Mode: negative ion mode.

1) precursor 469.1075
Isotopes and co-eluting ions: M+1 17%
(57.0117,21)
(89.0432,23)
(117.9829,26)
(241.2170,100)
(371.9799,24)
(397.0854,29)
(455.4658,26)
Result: Not annotated. Retention time: 13.1 min. Collision energy 30.

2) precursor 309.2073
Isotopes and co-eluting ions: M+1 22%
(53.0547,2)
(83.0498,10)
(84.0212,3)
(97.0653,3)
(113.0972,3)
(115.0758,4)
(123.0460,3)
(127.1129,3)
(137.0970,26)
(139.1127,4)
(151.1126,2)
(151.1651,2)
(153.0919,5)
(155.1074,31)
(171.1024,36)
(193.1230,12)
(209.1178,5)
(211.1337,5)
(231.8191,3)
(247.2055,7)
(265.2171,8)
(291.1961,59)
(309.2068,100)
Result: Likely formula C18H30O4 ([M-H]-, ion C18H29O4-). Class: Fatty Acyls. Retention time: 13.1 min. Collision energy 30.
Assigned peaks: m/z 83.0498 C5H7O-; m/z 97.0653 C6H9O-; m/z 113.0972 C7H13O-; m/z 115.0758 C6H11O2-; m/z 123.0460 C7H7O2-; m/z 127.1129 C8H15O-; m/z 137.0970 C9H13O-; m/z 139.1127 C9H15O-; m/z 151.1126 C10H15O-; m/z 153.0919 C9H13O2-; m/z 155.1074 C9H15O2-; m/z 171.1024 C9H15O3-; m/z 193.1230 C12H17O2-; m/z 209.1178 C12H17O3-; m/z 211.1337 C12H19O3-; m/z 247.2055 C17H27O-; m/z 265.2171 C17H29O2-; m/z 291.1961 C18H27O3-; m/z 309.2068 precursor

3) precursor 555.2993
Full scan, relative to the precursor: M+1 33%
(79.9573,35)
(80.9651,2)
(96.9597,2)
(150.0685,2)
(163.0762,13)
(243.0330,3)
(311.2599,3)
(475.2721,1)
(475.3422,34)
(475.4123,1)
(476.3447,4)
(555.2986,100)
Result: Likely formula C29H48O8S ([M-H]-, ion C29H47O8S-). Retention time: 13.1 min. Collision energy 30.
Assigned peaks: m/z 80.9651 HO3S-; m/z 96.9597 HO4S-; m/z 163.0762 C10H11O2-; m/z 243.0330 C10H11O5S-; m/z 475.3422 C29H47O5-; m/z 555.2986 precursor

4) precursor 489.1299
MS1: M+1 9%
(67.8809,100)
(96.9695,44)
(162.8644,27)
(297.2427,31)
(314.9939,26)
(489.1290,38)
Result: Unassigned. Retention time: 13.0 min. Collision energy 30.

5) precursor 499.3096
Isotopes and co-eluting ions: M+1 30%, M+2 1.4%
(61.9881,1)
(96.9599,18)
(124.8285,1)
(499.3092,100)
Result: Likely formula C27H48O6S ([M-H]-, ion C27H47O6S-). Class: Steroids and steroid derivatives. Retention time: 13.2 min. Collision energy 30.
Assigned peaks: m/z 96.9599 HO4S-; m/z 499.3092 precursor
Candidates for C27H48O6S [M-H]-, with the chance of each: CC(C)CCCC(C)C1CCC2C3CC(O)C4(O)CC(OS(=O)(=O)O)CCC4(C)C3CCC12C: 0.18; CC(C)C(CCC(C)C1CCC2C3C(O)CC4CC(O)CCC4(C)C3CCC12C)OS(=O)(=O)O: 0.11; CC(CCC(O)(OS(=O)(=O)O)C(C)C)C1CCC2C3C(O)CC4CCCCC4(C)C3CCC12C: 0.06; not listed: 0.65

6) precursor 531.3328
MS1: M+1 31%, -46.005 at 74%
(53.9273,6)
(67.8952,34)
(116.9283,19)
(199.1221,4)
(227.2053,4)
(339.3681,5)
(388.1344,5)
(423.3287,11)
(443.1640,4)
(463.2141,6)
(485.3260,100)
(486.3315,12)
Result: Composition C31H47O7-; not identified further. This ion alone may not settle the call. Retention time: 13.0 min. Collision energy 30.
Assigned peaks: m/z 485.3260 C30H45O5-

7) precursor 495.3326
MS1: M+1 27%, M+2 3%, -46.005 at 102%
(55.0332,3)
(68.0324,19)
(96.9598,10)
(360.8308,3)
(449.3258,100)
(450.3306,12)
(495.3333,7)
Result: Composition C28H47O7-; not identified further. Class: Steroids and steroid derivatives. Retention time: 13.2 min. Collision energy 30.
Assigned peaks: m/z 449.3258 C27H45O5-; m/z 495.3333 precursor

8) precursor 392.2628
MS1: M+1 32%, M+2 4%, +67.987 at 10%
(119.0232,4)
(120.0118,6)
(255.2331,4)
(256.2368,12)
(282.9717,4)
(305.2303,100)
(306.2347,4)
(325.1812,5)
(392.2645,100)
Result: Likely formula C23H39NO2S ([M-H]-, ion C23H38NO2S-). Retention time: 13.2 min. Collision energy 30.
Assigned peaks: m/z 120.0118 C3H6NO2S-; m/z 255.2331 C16H31O2-; m/z 305.2303 C20H33S-; m/z 392.2645 precursor
Candidates for C23H39NO2S [M-H]-, with the chance of each: S-geranylgeranyl-cysteine, CC(C)=CCCC(C)=CCCC(C)=CCCC(C)=CCSCC(N)C(=O)O: 0.48; CC(C)=CCCC(C)=CCC(C=C(C)CCC=C(C)C)SCC(N)C(=O)O: 0.09; not listed: 0.43

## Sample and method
Mass spectrometer: Thermo Scientific Q Exactive Plus
Repository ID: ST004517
